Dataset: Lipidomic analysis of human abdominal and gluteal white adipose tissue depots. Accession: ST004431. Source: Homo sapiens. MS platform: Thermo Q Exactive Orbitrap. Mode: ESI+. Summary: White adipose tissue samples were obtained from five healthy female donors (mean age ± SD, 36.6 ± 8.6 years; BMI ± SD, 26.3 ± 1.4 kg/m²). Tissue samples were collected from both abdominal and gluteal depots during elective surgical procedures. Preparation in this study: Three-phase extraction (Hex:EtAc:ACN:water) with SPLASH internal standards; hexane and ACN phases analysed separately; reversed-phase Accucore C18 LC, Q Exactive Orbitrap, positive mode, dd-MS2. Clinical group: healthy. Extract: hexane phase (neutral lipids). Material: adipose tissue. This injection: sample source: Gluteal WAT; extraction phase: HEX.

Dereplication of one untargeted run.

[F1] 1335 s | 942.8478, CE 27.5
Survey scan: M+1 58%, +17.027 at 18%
67.055 (50, C5H7+), 69.071 (37, C5H9+), 71.086 (18, C5H11+), 81.071 (83, C6H9+), 83.086 (50, C6H11+), 85.102 (14, C6H13+), 93.070 (21, C7H9+), 95.086 (100, C7H11+), 97.102 (49, C7H13+), 107.086 (18, C8H11+), 109.102 (58, C8H13+), 111.117 (21, C8H15+), 121.101 (45), 123.117 (33), 133.101 (11, C10H13+), 135.117 (39), 137.133 (15, C10H17+), 149.133 (21, C11H17+), 163.148 (13, C12H19+), 263.237 (12, C18H31O+), 265.253 (17), 591.535 (12, C38H71O4+), 601.520 (30, C39H69O4+), 615.535 (21, C40H71O4+), 617.551 (21, C40H73O4+), 629.551 (29), 643.566 (58), 645.582 (44)
Annotation: triacylglycerol; TG 57:4; C60H108O6; [M+NH4]+.

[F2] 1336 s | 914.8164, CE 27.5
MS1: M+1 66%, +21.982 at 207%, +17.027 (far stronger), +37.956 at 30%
67.055 (47, C5H7+), 69.071 (43, C5H9+), 71.086 (27, C5H11+), 80.949 (12), 81.071 (89, C6H9+), 83.086 (60, C6H11+), 85.102 (19, C6H13+), 93.070 (15, C7H9+), 95.086 (100, C7H11+), 97.102 (61, C7H13+), 107.086 (16, C8H11+), 109.102 (67, C8H13+), 111.117 (23, C8H15+), 121.102 (42), 123.117 (37), 133.101 (12, C10H13+), 135.117 (34), 137.133 (19, C10H17+), 149.133 (20, C11H17+), 151.148 (12, C11H19+), 247.242 (11, C18H31+), 263.237 (11, C18H31O+), 265.253 (23, C18H33O+), 593.551 (13, C38H73O4+), 601.520 (55, C39H69O4+), 615.536 (58, C40H71O4+), 617.551 (68, C40H73O4+), 632.570 (21)
Annotation: Level 3: TG 55:4 | C58H104O6 | [M+NH4]+.

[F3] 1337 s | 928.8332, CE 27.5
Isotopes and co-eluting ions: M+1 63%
67.055 (45, C5H7+), 69.071 (34, C5H9+), 71.086 (59, C5H11+), 79.055 (18, C6H7+), 81.071 (81, C6H9+), 83.086 (54, C6H11+), 85.102 (45, C6H13+), 91.055 (19, C7H7+), 93.070 (32, C7H9+), 95.086 (100, C7H11+), 97.102 (47, C7H13+), 105.070 (21, C8H9+), 107.086 (26, C8H11+), 109.102 (61, C8H13+), 111.117 (20, C8H15+), 119.086 (19, C9H11+), 121.101 (45), 123.117 (34), 133.101 (19, C10H13+), 135.117 (37), 315.268 (19), 339.290 (26, C21H39O3+), 341.305 (32), 579.535 (54, C37H71O4+), 605.551 (72, C39H73O4+), 627.535 (51, C41H71O4+), 629.551 (32, C41H73O4+), 655.567 (31, C43H75O4+)
Annotation: triacylglycerol; TG 56:4; C59H106O6; [M+NH4]+.

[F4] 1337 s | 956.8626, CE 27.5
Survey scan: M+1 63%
67.055 (46, C5H7+), 69.071 (41, C5H9+), 71.086 (12, C5H11+), 79.055 (10, C6H7+), 81.070 (82, C6H9+), 83.086 (54, C6H11+), 93.070 (16, C7H9+), 95.086 (98, C7H11+), 97.102 (46, C7H13+), 107.086 (17, C8H11+), 109.102 (58, C8H13+), 111.117 (23, C8H15+), 121.101 (45), 123.117 (33), 135.117 (40), 137.133 (15, C10H17+), 149.133 (20, C11H17+), 151.148 (10, C11H19+), 163.148 (11, C12H19+), 247.242 (10, C18H31+), 265.253 (28), 293.284 (12), 601.519 (19), 603.535 (34, C39H71O4+), 629.551 (59, C41H73O4+), 631.566 (43), 657.582 (100, C43H77O4+), 659.597 (25)
Annotation: Level 3: TG 58:4 | C61H110O6 | [M+NH4]+.

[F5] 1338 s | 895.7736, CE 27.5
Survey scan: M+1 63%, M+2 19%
67.055 (3, C5H7+), 69.070 (4, C5H9+), 71.086 (3, C5H11+), 81.070 (6, C6H9+), 83.086 (6, C6H11+), 85.102 (3, C6H13+), 95.086 (9, C7H11+), 97.102 (5, C7H13+), 109.102 (5, C8H13+), 111.117 (3, C8H15+), 121.102 (3), 123.117 (3), 135.117 (4), 137.133 (2, C10H17+), 149.133 (2, C11H17+), 265.253 (4, C18H33O+), 577.520 (4), 589.519 (2), 591.535 (16), 599.502 (4, C37H68NaO4+), 603.535 (7), 611.502 (3, C38H68NaO4+), 613.517 (18, C38H70NaO4+), 617.551 (4, C38H74NaO4+), 625.517 (9), 627.533 (1, C39H72NaO4+), 639.533 (4, C40H72NaO4+), 895.773 (100, C56H104NaO6+ precursor)
Annotation: Likely formula C56H104O6 ([M+Na]+, ion C56H104NaO6+). Likely class: Glycerolipids. Confidence 0.93.

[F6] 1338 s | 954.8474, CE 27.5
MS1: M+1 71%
67.055 (46, C5H7+), 69.071 (32, C5H9+), 71.086 (41, C5H11+), 81.071 (75, C6H9+), 83.086 (48, C6H11+), 85.102 (34, C6H13+), 91.055 (27, C7H7+), 93.070 (26, C7H9+), 95.086 (100, C7H11+), 97.102 (45, C7H13+), 105.070 (28, C8H9+), 107.086 (21, C8H11+), 109.102 (58, C8H13+), 111.117 (22, C8H15+), 119.086 (32, C9H11+), 121.101 (41), 123.117 (29), 131.086 (24, C10H11+), 133.101 (28, C10H13+), 135.117 (36), 203.180 (31, C15H23+), 265.253 (19), 315.268 (27), 341.305 (21), 605.551 (79, C39H73O4+), 633.582 (21), 653.551 (49), 655.566 (41)
Annotation: Level 3: TG 58:5 | C61H108O6 | [M+NH4]+.

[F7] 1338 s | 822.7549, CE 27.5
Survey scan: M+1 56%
57.071 (42, C4H9+), 67.055 (17, C5H7+), 69.071 (30, C5H9+), 71.086 (51, C5H11+), 81.071 (39, C6H9+), 83.086 (39, C6H11+), 85.102 (35, C6H13+), 95.086 (57, C7H11+), 97.102 (32, C7H13+), 99.117 (5, C7H15+), 109.102 (37, C8H13+), 111.117 (18, C8H15+), 121.102 (13), 123.117 (21), 125.133 (5, C9H17+), 135.117 (12), 137.133 (11, C10H17+), 149.133 (6, C11H17+), 151.148 (5, C11H19+), 211.206 (10, C14H27O+), 239.237 (10, C16H31O+), 247.243 (4, C18H31+), 265.253 (11, C18H33O+), 313.274 (5, C19H37O3+), 523.473 (68, C33H63O4+), 549.489 (100, C35H65O4+), 551.504 (19), 577.519 (54, C37H69O4+)
Annotation: Lipid: TG 48:1 (C51H96O6, [M+NH4]+).

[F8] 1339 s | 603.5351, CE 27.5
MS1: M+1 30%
55.055 (18, C4H7+), 57.071 (25, C4H9+), 67.055 (53, C5H7+), 69.071 (76, C5H9+), 71.086 (16, C5H11+), 79.055 (10, C6H7+), 81.071 (80, C6H9+), 83.086 (85, C6H11+), 85.102 (11, C6H13+), 93.070 (20, C7H9+), 95.086 (100, C7H11+), 97.102 (64, C7H13+), 107.086 (20, C8H11+), 109.102 (54, C8H13+), 111.081 (6, C7H11O+), 111.117 (25, C8H15+), 121.102 (56), 123.117 (21), 135.117 (53), 137.133 (8, C10H17+), 149.133 (23, C11H17+), 151.148 (8, C11H19+), 153.128 (5, C10H17O+), 163.148 (9, C12H19+), 165.164 (7, C12H21+), 247.242 (13, C18H31+), 265.253 (26, C18H33O+), 603.535 (54, C39H71O4+ precursor)
Annotation: The ion is C39H71O4+. Likely class: Glycerolipids. Confidence 1.00.

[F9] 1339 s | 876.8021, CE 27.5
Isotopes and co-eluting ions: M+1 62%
67.055 (19, C5H7+), 69.071 (22, C5H9+), 71.086 (25, C5H11+), 81.071 (38, C6H9+), 83.086 (32, C6H11+), 85.102 (17, C6H13+), 93.070 (6, C7H9+), 95.086 (49, C7H11+), 97.102 (25, C7H13+), 107.086 (5, C8H11+), 109.102 (32, C8H13+), 111.117 (12, C8H15+), 121.101 (17), 123.117 (17), 135.117 (16), 137.133 (9, C10H17+), 149.133 (8, C11H17+), 151.148 (6, C11H19+), 163.148 (4, C12H19+), 239.237 (10, C16H31O+), 247.242 (8, C18H31+), 265.253 (21, C18H33O+), 313.274 (5), 339.290 (4, C21H39O3+), 575.504 (21, C37H67O4+), 577.520 (100, C37H69O4+), 579.535 (19, C37H71O4+), 603.535 (63, C39H71O4+)
Annotation: Level 3: TG 52:2 | C55H102O6 | [M+NH4]+. Sum composition; the individual chains are not resolved.

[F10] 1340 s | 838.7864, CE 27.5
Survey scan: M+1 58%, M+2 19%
67.055 (12, C5H7+), 69.071 (16, C5H9+), 71.086 (40, C5H11+), 81.071 (33, C6H9+), 83.086 (31, C6H11+), 84.090 (5), 85.102 (28, C6H13+), 95.086 (49, C7H11+), 96.089 (8), 97.102 (26, C7H13+), 109.102 (33, C8H13+), 110.105 (6), 111.117 (12, C8H15+), 123.117 (20), 124.120 (5), 125.133 (5, C9H17+), 137.133 (12, C10H17+), 151.148 (5, C11H19+), 239.237 (12, C16H31O+), 240.240 (5), 537.489 (16, C34H65O4+), 538.492 (26), 551.504 (18, C35H67O4+), 552.508 (37), 565.520 (46, C36H69O4+), 566.523 (100), 579.535 (7, C37H71O4+), 580.539 (16)
Annotation: [M+NH4]+ of TG 49:0, C52H100O6 (rule-based lipid annotation).

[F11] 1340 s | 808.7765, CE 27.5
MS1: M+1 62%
57.034 (29, C3H5O+), 57.071 (80, C4H9+), 67.055 (3), 69.071 (10, C5H9+), 71.086 (100, C5H11+), 81.071 (8, C6H9+), 83.086 (12, C6H11+), 85.102 (75, C6H13+), 95.086 (10, C7H11+), 97.102 (12, C7H13+), 99.081 (10, C6H11O+), 99.117 (14, C7H15+), 109.102 (7, C8H13+), 111.117 (6, C8H15+), 113.133 (6, C8H17+), 123.117 (5), 127.148 (4), 141.164 (3), 509.493 (9, C33H65O3+), 521.457 (3), 535.509 (14, C35H67O3+), 537.525 (16, C35H69O3+), 549.489 (16), 563.541 (10, C37H71O3+)
Annotation: Likely formula C51H98O5 ([M+NH4]+, ion C51H102NO5+). Likely class: Glycerolipids. Confidence 0.98.

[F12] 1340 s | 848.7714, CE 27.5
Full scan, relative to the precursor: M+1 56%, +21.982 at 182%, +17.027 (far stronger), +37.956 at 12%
67.055 (31, C5H7+), 69.071 (36, C5H9+), 71.086 (44, C5H11+), 81.071 (55, C6H9+), 83.086 (50, C6H11+), 85.102 (31, C6H13+), 93.070 (7, C7H9+), 95.086 (67, C7H11+), 97.102 (40, C7H13+), 107.086 (7, C8H11+), 109.102 (41, C8H13+), 111.117 (21, C8H15+), 121.102 (25), 123.117 (24), 125.133 (6, C9H17+), 135.117 (25), 137.133 (14, C10H17+), 149.133 (13, C11H17+), 151.148 (7, C11H19+), 237.221 (13, C16H29O+), 239.237 (8, C16H31O+), 247.242 (7, C18H31+), 265.253 (19, C18H33O+), 549.489 (100, C35H65O4+), 551.504 (13, C35H67O4+), 575.504 (73, C37H67O4+), 577.519 (49), 603.535 (18, C39H71O4+)
Annotation: [M+NH4]+ of TG 50:2, C53H98O6 (rule-based lipid annotation).
